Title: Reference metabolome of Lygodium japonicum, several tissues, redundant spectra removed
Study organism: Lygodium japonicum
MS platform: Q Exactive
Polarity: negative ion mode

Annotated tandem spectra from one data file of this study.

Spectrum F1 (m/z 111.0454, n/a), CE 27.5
- 55.019 / 8 [C3H3O-]
- 65.040 / 1
- 67.019 / 1
- 71.014 / 1
- 78.959 / 1
- 81.035 / 10 [C5H5O-]
- 83.014 / 2 [C4H3O2-]
- 83.050 / 39 [C5H7O-]
- 84.054 / 2
- 93.035 / 3 [C6H5O-]
- 109.030 / 1
- 111.045 / 100 [C6H7O2- (precursor)]
Annotation: Ion formula C6H7O2-; adduct and structure open. (p = 1.00)

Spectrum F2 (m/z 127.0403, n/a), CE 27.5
- 55.019 / 9 [C3H3O-]
- 81.035 / 27 [C5H5O-]
- 82.038 / 3
- 83.050 / 100 [C5H7O-]
- 84.054 / 3
- 90.042 / 2
- 127.040 / 4 [C6H7O3- (precursor)]
Annotation: Ion formula C6H7O3-; adduct and structure open. (p = 1.00)

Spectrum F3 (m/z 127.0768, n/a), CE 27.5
- 55.019 / 8 [C3H3O-]
- 71.014 / 12 [C3H3O2-]
- 83.051 / 14 [C5H7O-]
- 110.909 / 10
- 127.077 / 100 [C7H11O2- (precursor)]
Annotation: Ion formula C7H11O2-; adduct and structure open. (p = 0.95)

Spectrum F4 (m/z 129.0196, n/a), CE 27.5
- 55.019 / 70 [C3H3O-]
- 57.035 / 47 [C3H5O-]
- 59.014 / 6 [C2H3O2-]
- 67.019 / 55 [C4H3O-]
- 68.972 / 46
- 68.976 / 24
- 72.993 / 10 [C2HO3-]
- 83.014 / 11 [C4H3O2-]
- 85.030 / 91 [C4H5O2-]
- 88.040 / 10
- 101.025 / 100 [C4H5O3-]
- 102.028 / 12
- 111.009 / 9 [C5H3O3-]
- 129.020 / 10 [C5H5O4- (precursor)]
Annotation: Ion formula C5H5O4-; adduct and structure open. (p = 1.00)

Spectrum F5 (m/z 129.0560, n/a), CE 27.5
- 55.019 / 4
- 57.035 / 7 [C3H5O-]
- 59.014 / 100 [C2H3O2-]
- 60.017 / 3
- 67.019 / 9 [C4H3O-]
- 72.993 / 4 [C2HO3-]
- 83.050 / 3
- 85.030 / 18 [C4H5O2-]
- 101.025 / 3
- 129.056 / 10 [C6H9O3- (precursor)]
Annotation: Ion formula C6H9O3-; adduct and structure open. (p = 1.00)

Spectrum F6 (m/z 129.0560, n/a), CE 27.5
- 70.884 / 6
- 83.050 / 13 [C5H7O-]
- 85.066 / 100 [C5H9O-]
- 111.045 / 22 [C6H7O2-]
- 129.056 / 24 [C6H9O3- (precursor)]
Annotation: Ion formula C6H9O3-; adduct and structure open. (p = 1.00)

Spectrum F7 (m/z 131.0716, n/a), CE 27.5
- 83.050 / 2
- 85.030 / 3
- 85.066 / 100 [C5H9O-]
- 86.069 / 4
- 113.061 / 3
- 129.056 / 2
- 131.072 / 27 [C6H11O3- (precursor)]
Annotation: Ion formula C6H11O3-; adduct and structure open. Likely class: Fatty Acyls. (p = 1.00)

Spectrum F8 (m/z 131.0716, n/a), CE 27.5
- 59.014 / 100 [C2H3O2-]
- 60.017 / 3
- 75.009 / 2
- 85.030 / 15 [C4H5O2-]
- 85.066 / 6 [C5H9O-]
- 87.046 / 2
- 131.072 / 7 [C6H11O3- (precursor)]
Annotation: Ion formula C6H11O3-; adduct and structure open. (p = 1.00)
